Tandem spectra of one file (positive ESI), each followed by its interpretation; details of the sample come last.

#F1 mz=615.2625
strong (>30%): 615.2625 [C27H44NaO14+ precursor]
medium (5-30%): 365.1060 [C12H22NaO11+] 453.2090 [C21H34NaO9+] 571.2357 [C25H40NaO13+ loss of C2H4O]
weak (<5%): 203.0526 [C6H12NaO6+] 240.1597 365.0650 409.1832 [C19H30NaO8+] 478.0167 500.5788
Result: Ion C27H44NaO14+, likely [M+Na]+ of C27H44O14; structure open. Likely class: Prenol lipids. RT 4.0 min.

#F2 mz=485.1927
strong (>30%): 306.1125 [C19H16NO3+] 323.1390 [C19H19N2O3+]
medium (5-30%): 144.0809 [C10H10N+] 156.0810 [C11H10N+] 180.0658 [C9H10NO3+] 202.0863 [C12H12NO2+] 250.1228 [C17H16NO+] 260.1073 [C18H14NO+] 468.1654 [C25H26NO8+ loss of NH3] 485.1905 [C25H29N2O8+ precursor]
Result: Ion C25H29N2O8+, likely [M+H]+ of C25H28N2O8; structure open. RT 4.2 min.

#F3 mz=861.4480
strong (>30%): 187.1482 [C14H19+] 215.1432 [C15H19O+] 251.1642 [C15H23O3+]
medium (5-30%): 145.0649 [C10H9O+] 159.0806 [C11H11O+] 173.1326 [C13H17+] 189.1274 [C13H17O+] 191.1431 [C13H19O+] 197.1327 [C15H17+] 233.1537 [C15H21O2+]
Result: Ion formula C42H69O18+; adduct and structure open. RT 4.2 min.

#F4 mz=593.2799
strong (>30%): 173.1326 [C13H17+] 187.1482 [C14H19+] 215.1432 [C15H19O+] 233.1536 [C15H21O2+] 251.1642 [C15H23O3+]
medium (5-30%): 85.0290 [C4H5O2+] 145.0497 [C6H9O4+] 145.0649 [C10H9O+] 159.0806 [C11H11O+] 191.1431 [C13H19O+]
Result: Ion formula C27H45O14+; adduct and structure open. RT 4.2 min.

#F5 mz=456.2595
strong (>30%): 456.2603 [C23H38NO8+ precursor]
medium (5-30%): 157.1014 [C12H13+] 159.1169 [C12H15+] 187.1483 [C14H19+] 199.1482 [C15H19+] 217.1588 [C15H21O+] 234.1853 [C15H24NO+] 235.1696 [C15H23O2+] 252.1960 [C15H26NO2+] 276.1959 [C17H26NO2+]
Result: Ion formula C23H38NO8+; adduct and structure open. RT 4.4 min.

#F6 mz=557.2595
strong (>30%): 187.1480 [C14H19+] 205.1587 [C14H21O+] 233.1537 [C15H21O2+] 395.2061 [C21H31O7+]
medium (5-30%): 85.0290 [C4H5O2+] 131.0854 [C10H11+] 145.1011 [C11H13+] 147.1170 [C11H15+] 175.1121 [C12H15O+] 185.1323 [C14H17+]
Result: Ion formula C27H41O12+; adduct and structure open. RT 4.5 min.

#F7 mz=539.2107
strong (>30%): 289.0528 [C9H14NaO9+] 539.2101 [C24H36NaO12+ precursor]
medium (5-30%): 187.1484 [C14H19+] 209.0807 [C11H13O4+] 210.0850 215.1430 [C15H19O+] 245.0630 [C8H14NaO7+] 273.1467 [C15H22NaO3+] 453.2137 [C23H33O9+ loss of CH3NaO3] 495.2278
Result: Ion C24H36NaO12+, likely [M+Na]+ of C24H36O12; structure open. RT 4.5 min.

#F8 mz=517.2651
strong (>30%): 109.0652 [C7H9O+] 191.1430 [C13H19O+] 209.1536 [C13H21O2+]
medium (5-30%): 71.0499 [C4H7O+] 85.0290 [C4H5O2+] 109.1014 [C8H13+] 129.0550 [C6H9O3+] 135.0806 [C9H11O+] 147.0652 [C6H11O4+] 173.1322 [C13H17+]
Result: Ion formula C25H41O11+; adduct and structure open. Likely class: Fatty Acyls. RT 4.6 min.

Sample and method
Source: Arnoglossum plantagineum
Acquired on: Orbitrap Fusion
Material: flower
Setting: botanical garden, adult live plants
Project: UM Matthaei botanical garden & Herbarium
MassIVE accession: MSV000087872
